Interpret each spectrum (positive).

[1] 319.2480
81.070: 6 C6H9+; 83.050: 22 C5H7O+; 83.086: 5 C6H11+; 85.102: 10 C6H13+; 89.060: 4; 95.086: 18 C7H11+; 97.102: 3; 101.060: 25 C5H9O2+; 107.049: 3; 109.101: 13 C8H13+; 119.070: 14 C5H11O3+; 123.117: 3; 137.081: 5 C5H13O4+ (loss of C12H22O); 183.174: 12 C12H23O+ (loss of C5H12O4); 184.178: 2; 214.253: 3; 301.237: 100 C17H33O4+ (loss of H2O); 302.240: 25
Ion C17H35O5+, likely [M+H]+ of C17H34O5; structure open. Likely class: Fatty Acyls. RT = 308 s.
Structure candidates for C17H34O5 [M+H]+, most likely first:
0.33 [3-hydroxy-2,2-bis(hydroxymethyl)propyl] dodecanoate, CCCCCCCCCCCC(=O)OCC(CO)(CO)CO
0.67 not listed

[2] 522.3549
81.070: 2; 83.050: 6 C5H7O+; 86.097: 14 C5H12N+; 89.060: 4; 95.086: 4; 101.060: 3; 104.107: 45 C5H14NO+; 105.111: 3; 109.101: 3; 125.000: 6 C2H6O4P+; 149.023: 11 C8H5O3+; 184.073: 100 C5H15NO4P+; 185.077: 7; 223.060: 3; 301.237: 20 C17H33O4+; 302.240: 3; 504.344: 3; 522.356: 10 precursor
Lipid: LPC 18:1 (C26H52NO7P, [M+H]+). RT = 314 s

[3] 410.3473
83.086: 4; 85.102: 70 C6H13+; 86.105: 6; 89.060: 100; 90.063: 5; 97.102: 4; 99.117: 9 C7H15+; 107.071: 4; 133.086: 51; 141.164: 8 C10H21+; 151.096: 5 C6H15O4+; 177.112: 19; 195.123: 38 C8H19O5+; 196.126: 4; 239.149: 13 C10H23O6+ (loss of C11H25N); 253.164: 17 C11H25O6+ (loss of C10H23N); 393.320: 19 C21H45O6+ (loss of NH3); 394.324: 5
Ion C21H48NO6+, likely [M+NH4]+ of C21H44O6; structure open. Likely class: Organooxygen compounds. RT = 324 s.
Structure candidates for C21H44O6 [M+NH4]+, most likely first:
0.11 2-[2-[2-[2-(2-undecoxyethoxy)ethoxy]ethoxy]ethoxy]ethanol, CCCCCCCCCCCOCCOCCOCCOCCOCCO
0.06 CCCCCCCCCCOCC(C)OCCOCCOCCOCCO (in silico)
0.05 CCCCCCCCCCOCCCOCCOCCOCCOCCO (in silico)
0.78 not listed

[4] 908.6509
83.086: 4 C6H11+; 85.102: 32 C6H13+; 87.045: 19 C4H7O2+; 89.060: 100 C4H9O2+; 90.063: 4; 95.086: 4; 97.102: 5 C7H13+; 117.091: 12 C6H13O2+; 125.096: 4; 131.070: 5 C6H11O3+; 133.086: 57 C6H13O3+; 134.089: 4; 175.098: 4; 177.112: 19 C8H17O4+; 184.073: 4; 227.127: 4; 257.247: 4 C16H33O2+; 447.347: 5 C28H47O4+
Ion C44H94NO17+, likely [M+NH4]+ of C44H90O17; structure open. Likely class: Organooxygen compounds. RT = 327 s.
Structure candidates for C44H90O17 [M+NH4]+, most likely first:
0.30 CCCCCCCCCCCCOCCOCCOCCOCCOCCOCCOCCOCCOCCOCCOCCOCCOCCOCCOCCOCCO
0.70 not listed

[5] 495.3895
83.086: 4 C6H11+; 85.102: 47 C6H13+; 86.105: 3; 87.045: 6 C4H7O2+; 89.060: 100 C4H9O2+; 90.063: 4; 97.102: 5 C7H13+; 99.117: 5 C7H15+; 103.039: 3; 111.117: 3; 117.091: 7 C6H13O2+; 133.086: 54 C6H13O3+; 134.089: 4; 141.164: 3; 177.112: 12 C8H17O4+; 184.073: 3; 239.148: 5 C10H23O6+; 447.347: 2
The ion is C26H55O8+. Likely class: Organooxygen compounds. RT = 331 s

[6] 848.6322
83.086: 8 C6H11+; 85.102: 95 C6H13+; 86.105: 6; 87.045: 20 C4H7O2+; 89.060: 100 C4H9O2+; 97.102: 6 C7H13+; 99.117: 10 C7H15+; 101.096: 5 C6H13O+; 117.091: 31 C6H13O2+; 131.070: 6 C6H11O3+; 133.086: 69 C6H13O3+; 134.089: 5; 141.164: 14 C10H21+; 177.112: 21 C8H17O4+; 184.073: 5; 199.205: 5 C13H27O+; 257.247: 6 C16H33O2+; 447.347: 8 C28H47O4+
Ion C42H90NO15+, likely [M+NH4]+ of C42H86O15; structure open. Likely class: Organooxygen compounds. RT = 339 s.
Structure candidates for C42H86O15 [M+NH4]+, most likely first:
0.22 CCCCCCCCCCOCC(C)OCC(C)OCC(C)OCC(C)OCCOCCOCCOCCOCCOCCOCCOCCOCCOCCO (in silico)
0.78 not listed

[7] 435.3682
81.070: 4 C6H9+; 83.086: 8 C6H11+; 85.102: 100 C6H13+; 86.105: 7; 87.045: 15 C4H7O2+; 89.060: 57; 97.102: 8 C7H13+; 99.117: 10 C7H15+; 103.076: 7 C5H11O2+; 111.117: 5 C8H15+; 117.091: 29 C6H13O2+; 133.086: 32; 141.164: 10 C10H21+; 151.096: 5 C6H15O4+; 195.123: 11 C8H19O5+; 239.149: 10 C10H23O6+ (loss of C14H28); 269.247: 10; 391.342: 7 C22H47O5+ (loss of C2H4O)
Ion C24H51O6+, likely [M+H]+ of C24H50O6; structure open. Likely class: Organooxygen compounds. RT = 345 s.
Structure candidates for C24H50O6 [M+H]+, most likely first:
0.16 CCCCCCCCCCCCOCC(C)OCC(C)OCCOCCOCCO
0.13 CCCCCCCCCCCCCCOCCOCCOCCOCCOCCO
0.05 CCCCCCCCCCOCC(C)OCC(C)OCC(C)OCC(C)OCCO (in silico)
0.66 not listed

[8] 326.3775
81.071: 1; 83.087: 1 C6H11+; 85.102: 1 C6H13+; 88.077: 1; 89.060: 1; 95.086: 1; 97.102: 1; 109.103: 1; 133.088: 1; 186.222: 7 C12H28N+ (loss of C10H20); 187.225: 1; 256.263: 2; 326.378: 100 precursor
The ion is C22H48N+. Likely class: Organonitrogen compounds. RT = 363 s

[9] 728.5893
85.102: 20 C6H13+; 87.045: 10 C4H7O2+; 89.060: 100; 90.064: 5; 97.102: 7 C7H13+; 110.073: 5; 112.088: 4; 117.091: 13 C6H13O2+; 131.072: 4; 133.086: 59; 177.112: 19; 221.141: 4; 341.348: 4; 447.355: 4; 603.444: 36; 604.447: 17; 647.470: 7; 648.473: 17
Ion C38H82NO11+, likely [M+NH4]+ of C38H78O11; structure open. Likely class: Organooxygen compounds. RT = 377 s.
Structure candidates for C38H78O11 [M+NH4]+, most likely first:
0.52 CCCCCCCCCCCCCCCCCCOCCOCCOCCOCCOCCOCCOCCOCCOCCOCCO
0.48 not listed

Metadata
Listed for the study as a whole: Homo sapiens, environmental samples
Instrument: Orbitrap (Q-Exactive)
Preparation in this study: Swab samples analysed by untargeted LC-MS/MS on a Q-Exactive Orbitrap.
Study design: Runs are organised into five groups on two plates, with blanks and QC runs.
Material: swab
MassIVE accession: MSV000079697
